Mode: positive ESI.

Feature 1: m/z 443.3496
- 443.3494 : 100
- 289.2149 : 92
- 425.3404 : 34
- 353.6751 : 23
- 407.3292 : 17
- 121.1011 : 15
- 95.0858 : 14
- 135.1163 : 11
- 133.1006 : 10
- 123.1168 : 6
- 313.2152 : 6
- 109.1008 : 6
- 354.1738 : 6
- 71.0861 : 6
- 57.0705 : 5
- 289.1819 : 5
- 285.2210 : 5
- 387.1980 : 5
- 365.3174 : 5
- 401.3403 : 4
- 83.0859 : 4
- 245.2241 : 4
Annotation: The ion is C29H47O3+. Confidence 0.99. RT = 1615 s.
Peaks:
443.3494 C29H47O3+ precursor
425.3404 C29H45O2+ (H2O lost)
407.3292 C29H43O+ (2 H2O lost)
401.3403 C27H45O2+ (C2H2O lost)
313.2152 C21H29O2+ (C8H18O lost)
289.2149 C19H29O2+ (C10H18O lost)
285.2210 C20H29O+ (C9H18O2 lost)
135.1163 C10H15+
133.1006 C10H13+
121.1011 C9H13+
109.1008 C8H13+
95.0858 C7H11+
83.0859 C6H11+
71.0861 C5H11+
57.0705 C4H9+

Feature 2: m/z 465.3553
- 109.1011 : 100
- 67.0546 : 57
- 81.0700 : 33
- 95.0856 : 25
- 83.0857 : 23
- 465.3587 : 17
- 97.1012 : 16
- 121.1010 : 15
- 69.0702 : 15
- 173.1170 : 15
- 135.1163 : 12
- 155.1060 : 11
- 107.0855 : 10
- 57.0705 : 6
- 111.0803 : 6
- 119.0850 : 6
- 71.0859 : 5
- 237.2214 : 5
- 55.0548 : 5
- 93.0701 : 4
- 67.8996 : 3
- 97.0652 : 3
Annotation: Best ion formula, uncertain: C28H49O5+. Possibly formed in the source. Confidence 0.53. RT = 1616 s.
Peaks:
465.3587 C28H49O5+ precursor
237.2214 C16H29O+
173.1170 C9H17O3+
155.1060 C9H15O2+
135.1163 C10H15+
121.1010 C9H13+
119.0850 C9H11+
111.0803 C7H11O+
109.1011 C8H13+
107.0855 C8H11+
97.1012 C7H13+
95.0856 C7H11+
83.0857 C6H11+
81.0700 C6H9+
71.0859 C5H11+
69.0702 C5H9+
67.0546 C5H7+
57.0705 C4H9+
55.0548 C4H7+

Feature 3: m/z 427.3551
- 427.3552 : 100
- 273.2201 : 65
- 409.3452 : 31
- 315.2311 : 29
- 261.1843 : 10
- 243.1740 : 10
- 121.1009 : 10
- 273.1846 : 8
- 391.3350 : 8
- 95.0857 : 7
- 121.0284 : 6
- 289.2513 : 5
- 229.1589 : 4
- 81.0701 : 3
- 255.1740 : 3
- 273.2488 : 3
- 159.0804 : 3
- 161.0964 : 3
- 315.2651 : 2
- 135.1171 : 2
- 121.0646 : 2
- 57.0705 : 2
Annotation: The ion is C29H47O2+. Confidence 0.99. RT = 1617 s.
Peaks:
427.3552 C29H47O2+ precursor
409.3452 C29H45O+ (H2O lost)
391.3350 C29H43+ (2 H2O lost)
315.2311 C21H31O2+ (C8H16 lost)
289.2513 C20H33O+ (C9H14O lost)
273.2201 C19H29O+ (C10H18O lost)
273.1846 C18H25O2+ (C11H22 lost)
261.1843 C17H25O2+ (C12H22 lost)
255.1740 C18H23O+ (C11H24O lost)
243.1740 C17H23O+ (C12H24O lost)
229.1589 C16H21O+ (C13H26O lost)
161.0964 C11H13O+
159.0804 C11H11O+
121.1009 C9H13+
121.0284 C7H5O2+
95.0857 C7H11+
81.0701 C6H9+

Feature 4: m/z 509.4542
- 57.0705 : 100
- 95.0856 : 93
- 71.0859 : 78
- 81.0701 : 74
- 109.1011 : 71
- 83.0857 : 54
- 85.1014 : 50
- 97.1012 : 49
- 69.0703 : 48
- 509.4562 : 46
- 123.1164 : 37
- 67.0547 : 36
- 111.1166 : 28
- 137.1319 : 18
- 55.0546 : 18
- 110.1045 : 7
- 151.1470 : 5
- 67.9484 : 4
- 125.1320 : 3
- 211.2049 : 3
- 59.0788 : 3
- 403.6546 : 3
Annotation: Best ion formula, uncertain: C32H61O4+. RT = 1618 s.
Peaks:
509.4562 C32H61O4+ precursor
151.1470 C11H19+
137.1319 C10H17+
111.1166 C8H15+
109.1011 C8H13+
97.1012 C7H13+
95.0856 C7H11+
85.1014 C6H13+
83.0857 C6H11+
81.0701 C6H9+
71.0859 C5H11+
69.0703 C5H9+
67.0547 C5H7+
57.0705 C4H9+
55.0546 C4H7+

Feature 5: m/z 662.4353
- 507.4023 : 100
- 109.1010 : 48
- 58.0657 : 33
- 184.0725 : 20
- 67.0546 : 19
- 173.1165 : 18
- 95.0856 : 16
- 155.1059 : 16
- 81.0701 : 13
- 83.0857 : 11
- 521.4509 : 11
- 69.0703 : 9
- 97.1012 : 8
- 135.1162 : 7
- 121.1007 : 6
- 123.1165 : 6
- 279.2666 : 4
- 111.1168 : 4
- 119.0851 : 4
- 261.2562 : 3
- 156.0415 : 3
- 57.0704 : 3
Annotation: Ion C34H65NO9P+, likely [M+H]+ of C34H64NO9P; structure open. Class: Glycerophospholipids. Confidence 0.93. RT = 1618 s.
Peaks:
507.4023 C31H55O5+ (C3H10NO4P lost)
184.0725 C5H15NO4P+
173.1165 C9H17O3+
155.1059 C9H15O2+
135.1162 C10H15+
121.1007 C9H13+
119.0851 C9H11+
111.1168 C8H15+
109.1010 C8H13+
97.1012 C7H13+
95.0856 C7H11+
83.0857 C6H11+
81.0701 C6H9+
69.0703 C5H9+
67.0546 C5H7+
58.0657 C3H8N+

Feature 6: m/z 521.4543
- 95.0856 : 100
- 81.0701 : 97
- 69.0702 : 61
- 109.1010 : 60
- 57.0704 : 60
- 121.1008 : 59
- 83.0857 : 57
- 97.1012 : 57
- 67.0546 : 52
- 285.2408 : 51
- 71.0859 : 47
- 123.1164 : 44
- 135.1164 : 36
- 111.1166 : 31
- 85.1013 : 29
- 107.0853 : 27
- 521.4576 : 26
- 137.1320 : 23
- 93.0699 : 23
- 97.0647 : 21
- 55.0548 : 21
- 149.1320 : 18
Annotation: Ion C33H61O4+, likely [M+H-H2O]+ of C33H62O5; structure open. Confidence 0.92. RT = 1619 s.
Peaks:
521.4576 C33H61O4+ precursor
149.1320 C11H17+
137.1320 C10H17+
135.1164 C10H15+
121.1008 C9H13+
111.1166 C8H15+
109.1010 C8H13+
107.0853 C8H11+
97.1012 C7H13+
97.0647 C6H9O+
95.0856 C7H11+
93.0699 C7H9+
85.1013 C6H13+
83.0857 C6H11+
81.0701 C6H9+
71.0859 C5H11+
69.0702 C5H9+
67.0546 C5H7+
57.0704 C4H9+
55.0548 C4H7+

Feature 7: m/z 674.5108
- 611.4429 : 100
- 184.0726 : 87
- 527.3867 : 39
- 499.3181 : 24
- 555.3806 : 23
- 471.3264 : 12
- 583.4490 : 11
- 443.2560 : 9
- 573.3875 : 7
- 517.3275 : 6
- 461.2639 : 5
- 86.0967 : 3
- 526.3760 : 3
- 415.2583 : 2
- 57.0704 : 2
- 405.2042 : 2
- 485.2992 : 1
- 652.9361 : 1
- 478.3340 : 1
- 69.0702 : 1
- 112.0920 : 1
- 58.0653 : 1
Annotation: Level 4: C37H73NO7P+. RT = 1619 s.
Peaks:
611.4429 C35H64O6P+ (C2H9NO lost)
583.4490 C34H64O5P+ (C3H9NO2 lost)
527.3867 C30H56O5P+ (C7H17NO2 lost)
517.3275 C27H50O7P+ (C10H23N lost)
184.0726 C5H15NO4P+

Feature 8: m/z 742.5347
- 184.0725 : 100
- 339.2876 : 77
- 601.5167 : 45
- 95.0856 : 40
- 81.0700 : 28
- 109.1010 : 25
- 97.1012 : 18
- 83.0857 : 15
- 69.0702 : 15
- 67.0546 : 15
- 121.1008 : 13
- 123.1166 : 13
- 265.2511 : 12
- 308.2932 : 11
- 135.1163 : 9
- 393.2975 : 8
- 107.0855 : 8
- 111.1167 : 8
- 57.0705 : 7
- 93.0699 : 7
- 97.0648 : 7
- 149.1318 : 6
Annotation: The ion is C41H77NO8P+. Confidence 1.00. RT = 1620 s.
Peaks:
601.5167 C39H69O4+ (C2H8NO4P lost)
184.0725 C5H15NO4P+
149.1318 C11H17+
135.1163 C10H15+
121.1008 C9H13+
111.1167 C8H15+
109.1010 C8H13+
107.0855 C8H11+
97.1012 C7H13+
97.0648 C6H9O+
95.0856 C7H11+
93.0699 C7H9+
83.0857 C6H11+
81.0700 C6H9+
69.0702 C5H9+
67.0546 C5H7+
57.0705 C4H9+

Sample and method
Source: Maribacter aestuarii
MS platform: Q Exactive Plus
Preparation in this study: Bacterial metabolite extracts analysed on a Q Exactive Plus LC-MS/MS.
Material: bacterial metabolite extract
Setting: Wadden Sea isolate
Title: microbeMASST submission MPI Bremen
Keywords: Bacteria, Metabolite extract
MassIVE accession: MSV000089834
